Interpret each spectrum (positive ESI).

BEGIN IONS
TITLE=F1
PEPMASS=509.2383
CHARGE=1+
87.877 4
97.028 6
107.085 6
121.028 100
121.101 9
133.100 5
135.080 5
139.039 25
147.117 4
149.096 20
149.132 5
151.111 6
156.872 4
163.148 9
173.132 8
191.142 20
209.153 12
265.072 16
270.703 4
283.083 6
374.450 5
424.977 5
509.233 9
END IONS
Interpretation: Ion formula C26H37O10+; adduct and structure open. Confidence 0.94. Eluted at 9.1 min.
Peak assignments: 97.028: C5H5O2+; 107.085: C8H11+; 121.028: C7H5O2+; 121.101: C9H13+; 133.100: C10H13+; 135.080: C9H11O+; 139.039: C7H7O3+; 147.117: C11H15+; 149.096: C10H13O+; 149.132: C11H17+; 151.111: C10H15O+; 163.148: C12H19+; 173.132: C13H17+; 191.142: C13H19O+; 209.153: C13H21O2+; 509.233: C26H37O10+ precursor

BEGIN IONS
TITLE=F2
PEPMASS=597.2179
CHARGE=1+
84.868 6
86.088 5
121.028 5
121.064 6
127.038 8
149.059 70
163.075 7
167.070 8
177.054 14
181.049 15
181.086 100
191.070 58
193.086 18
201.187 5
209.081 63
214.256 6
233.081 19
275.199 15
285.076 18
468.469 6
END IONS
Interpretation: Ion formula C28H37O14+; adduct and structure open. Confidence 1.00. Eluted at 9.3 min.
Peak assignments: 121.028: C7H5O2+; 121.064: C8H9O+; 127.038: C6H7O3+; 149.059: C9H9O2+; 163.075: C10H11O2+; 167.070: C9H11O3+; 177.054: C10H9O3+; 181.049: C9H9O4+; 181.086: C10H13O3+; 191.070: C11H11O3+; 193.086: C11H13O3+; 209.081: C11H13O4+; 233.081: C13H13O4+; 275.199: C18H27O2+; 285.076: C16H13O5+

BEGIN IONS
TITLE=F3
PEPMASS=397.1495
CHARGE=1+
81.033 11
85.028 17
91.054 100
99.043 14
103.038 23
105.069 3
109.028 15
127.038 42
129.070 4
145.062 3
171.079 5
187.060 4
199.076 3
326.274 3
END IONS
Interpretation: Ion formula C19H25O9+; adduct and structure open. Confidence 0.99. Eluted at 9.4 min.
Peak assignments: 81.033: C5H5O+; 85.028: C4H5O2+; 91.054: C7H7+; 99.043: C5H7O2+; 103.038: C4H7O3+; 109.028: C6H5O2+; 127.038: C6H7O3+; 129.070: C10H9+; 171.079: C12H11O+
Possible structures (probability): CC(O)(CC(=O)O)CC(=O)OCC1OC(OCc2ccccc2)C(O)C(O)C1O as [M+H-H2O]+ 0.30; CC(=O)OCC1OC(OCc2ccccc2)C(O)C(OC(C)=O)C1OC(C)=O as [M+H]+ 0.12; none of these 0.58

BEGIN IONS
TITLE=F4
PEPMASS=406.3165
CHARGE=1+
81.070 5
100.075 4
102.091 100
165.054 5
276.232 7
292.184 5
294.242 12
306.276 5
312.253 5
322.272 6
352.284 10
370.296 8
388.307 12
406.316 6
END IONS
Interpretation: Likely formula C21H43NO6 ([M+H]+, ion C21H44NO6+). Likely class: Fatty Acyls. Confidence 0.85. Eluted at 9.1 min.
Peak assignments: 81.070: C6H9+; 100.075: C5H10NO+; 102.091: C5H12NO+; 165.054: C9H9O3+; 276.232: C18H30NO+; 294.242: C18H32NO2+; 312.253: C18H34NO3+ (loss of C3H10O3); 322.272: C20H36NO2+ (loss of CH8O4); 352.284: C21H38NO3+ (loss of 3 H2O); 406.316: C21H44NO6+ precursor

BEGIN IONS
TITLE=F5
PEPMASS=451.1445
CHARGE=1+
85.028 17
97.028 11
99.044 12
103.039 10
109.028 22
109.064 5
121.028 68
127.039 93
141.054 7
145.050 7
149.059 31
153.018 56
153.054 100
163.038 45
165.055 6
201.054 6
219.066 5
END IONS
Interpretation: Ion formula C18H27O13+; adduct and structure open. Confidence 0.98. Eluted at 9.4 min.
Peak assignments: 85.028: C4H5O2+; 97.028: C5H5O2+; 99.044: C5H7O2+; 103.039: C4H7O3+; 109.028: C6H5O2+; 109.064: C7H9O+; 121.028: C7H5O2+; 127.039: C6H7O3+; 141.054: C7H9O3+; 145.050: C6H9O4+; 149.059: C9H9O2+; 153.018: C7H5O4+; 153.054: C8H9O3+; 163.038: C9H7O3+; 165.055: C9H9O3+; 201.054: C12H9O3+

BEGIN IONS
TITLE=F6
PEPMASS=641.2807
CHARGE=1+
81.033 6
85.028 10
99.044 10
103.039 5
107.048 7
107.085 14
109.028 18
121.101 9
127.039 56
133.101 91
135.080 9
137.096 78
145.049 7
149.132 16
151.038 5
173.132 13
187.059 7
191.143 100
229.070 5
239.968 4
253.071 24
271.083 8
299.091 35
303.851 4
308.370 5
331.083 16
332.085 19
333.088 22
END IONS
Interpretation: Ion formula C31H45O14+; adduct and structure open. Confidence 0.94. Eluted at 9.4 min.
Peak assignments: 81.033: C5H5O+; 85.028: C4H5O2+; 99.044: C5H7O2+; 103.039: C4H7O3+; 107.048: C7H7O+; 107.085: C8H11+; 109.028: C6H5O2+; 121.101: C9H13+; 127.039: C6H7O3+; 133.101: C10H13+; 135.080: C9H11O+; 137.096: C9H13O+; 145.049: C6H9O4+; 149.132: C11H17+; 151.038: C8H7O3+; 173.132: C13H17+; 187.059: C8H11O5+; 191.143: C13H19O+; 229.070: C10H13O6+

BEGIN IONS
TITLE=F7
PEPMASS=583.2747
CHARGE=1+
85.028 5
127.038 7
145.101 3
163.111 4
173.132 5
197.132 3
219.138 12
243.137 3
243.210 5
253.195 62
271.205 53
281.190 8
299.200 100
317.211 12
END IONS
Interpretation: Ion formula C29H43O12+; adduct and structure open. Confidence 0.98. Eluted at 9.2 min.
Peak assignments: 85.028: C4H5O2+; 127.038: C6H7O3+; 163.111: C11H15O+; 173.132: C13H17+; 219.138: C14H19O2+; 243.210: C18H27+; 253.195: C19H25+; 271.205: C19H27O+; 299.200: C20H27O2+

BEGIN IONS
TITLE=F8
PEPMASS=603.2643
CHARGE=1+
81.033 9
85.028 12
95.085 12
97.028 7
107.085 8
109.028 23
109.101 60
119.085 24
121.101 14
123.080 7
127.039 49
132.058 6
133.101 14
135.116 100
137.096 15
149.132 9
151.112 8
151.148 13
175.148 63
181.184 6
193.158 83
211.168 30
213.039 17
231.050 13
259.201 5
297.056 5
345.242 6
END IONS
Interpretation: Ion formula C28H43O14+; adduct and structure open. Confidence 0.95. Eluted at 9.3 min.
Peak assignments: 81.033: C5H5O+; 85.028: C4H5O2+; 95.085: C7H11+; 97.028: C5H5O2+; 107.085: C8H11+; 109.028: C6H5O2+; 109.101: C8H13+; 119.085: C9H11+; 121.101: C9H13+; 123.080: C8H11O+; 127.039: C6H7O3+; 133.101: C10H13+; 135.116: C10H15+; 137.096: C9H13O+; 149.132: C11H17+; 151.112: C10H15O+; 151.148: C11H19+; 175.148: C13H19+; 193.158: C13H21O+; 211.168: C13H23O2+; 213.039: C9H9O6+; 345.242: C22H33O3+

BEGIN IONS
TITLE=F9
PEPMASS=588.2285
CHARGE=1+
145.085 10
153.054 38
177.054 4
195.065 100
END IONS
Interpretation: Tentative composition C26H38NO14+. Confidence 0.63. Eluted at 9.1 min.
Peak assignments: 145.085: C7H13O3+; 153.054: C8H9O3+; 195.065: C10H11O4+

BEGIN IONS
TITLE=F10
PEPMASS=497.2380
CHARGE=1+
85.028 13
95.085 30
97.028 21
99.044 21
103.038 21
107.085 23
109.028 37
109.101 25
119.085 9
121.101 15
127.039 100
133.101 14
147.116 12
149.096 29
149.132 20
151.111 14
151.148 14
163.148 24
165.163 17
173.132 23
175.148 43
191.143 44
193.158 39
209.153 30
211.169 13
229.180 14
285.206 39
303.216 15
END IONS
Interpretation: Ion formula C25H37O10+; adduct and structure open. This ion alone may not settle the call. Confidence 0.94. Eluted at 9.4 min.
Peak assignments: 85.028: C4H5O2+; 95.085: C7H11+; 97.028: C5H5O2+; 99.044: C5H7O2+; 103.038: C4H7O3+; 107.085: C8H11+; 109.028: C6H5O2+; 109.101: C8H13+; 119.085: C9H11+; 121.101: C9H13+; 127.039: C6H7O3+; 133.101: C10H13+; 147.116: C11H15+; 149.096: C10H13O+; 149.132: C11H17+; 151.111: C10H15O+; 151.148: C11H19+; 163.148: C12H19+; 165.163: C12H21+; 173.132: C13H17+; 175.148: C13H19+; 191.143: C13H19O+; 193.158: C13H21O+; 209.153: C13H21O2+; 211.169: C13H23O2+; 229.180: C13H25O3+; 285.206: C16H29O4+; 303.216: C16H31O5+

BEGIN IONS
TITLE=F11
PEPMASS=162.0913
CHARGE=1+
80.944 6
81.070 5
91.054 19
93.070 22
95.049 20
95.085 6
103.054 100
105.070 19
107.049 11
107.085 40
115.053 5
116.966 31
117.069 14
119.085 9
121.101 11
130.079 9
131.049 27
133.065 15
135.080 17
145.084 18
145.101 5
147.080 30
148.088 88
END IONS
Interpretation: Ion formula C10H12NO+; adduct and structure open. Confidence 0.98. Eluted at 9.3 min.
Peak assignments: 81.070: C6H9+ (loss of C4H3NO); 91.054: C7H7+ (loss of C3H5NO); 93.070: C7H9+ (loss of C3H3NO); 95.049: C6H7O+ (loss of C4H5N); 95.085: C7H11+ (loss of C3HNO); 103.054: C8H7+ (loss of C2H5NO); 105.070: C8H9+ (loss of C2H3NO); 107.049: C7H7O+ (loss of C3H5N); 107.085: C8H11+ (loss of C2HNO); 115.053: C9H7+ (loss of CH5NO); 117.069: C9H9+ (loss of CH3NO); 119.085: C9H11+ (loss of HNCO); 131.049: C9H7O+ (loss of CH5N); 133.065: C9H9O+ (loss of CH3N); 135.080: C9H11O+ (loss of HCN)

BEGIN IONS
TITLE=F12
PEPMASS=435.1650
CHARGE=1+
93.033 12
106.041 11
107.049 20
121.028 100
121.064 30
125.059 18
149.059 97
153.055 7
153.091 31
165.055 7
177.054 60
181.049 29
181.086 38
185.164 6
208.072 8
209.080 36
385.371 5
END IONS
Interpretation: Ion formula C22H27O9+; adduct and structure open. Confidence 0.94. Eluted at 9.3 min.
Peak assignments: 93.033: C6H5O+; 106.041: C7H6O+•; 107.049: C7H7O+; 121.028: C7H5O2+; 121.064: C8H9O+; 125.059: C7H9O2+; 149.059: C9H9O2+; 153.055: C8H9O3+; 153.091: C9H13O2+; 177.054: C10H9O3+; 181.049: C9H9O4+; 181.086: C10H13O3+; 209.080: C11H13O4+
Possible structures for C22H26O9 [M+H]+ (probability): Inflatin D, COc1cc(=O)oc2c1C(OC1OC(C)C(C)c3oc(=O)cc(OC)c31)OC(C)C2C 0.12; none of these 0.88

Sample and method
Sample origin: Sorghum bicolor
Mass spectrometer: Orbitrap Fusion
Strain: accession PI29
Material: root
Method: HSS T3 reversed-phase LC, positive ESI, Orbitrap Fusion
Title: Sorghum Root Metabolomics
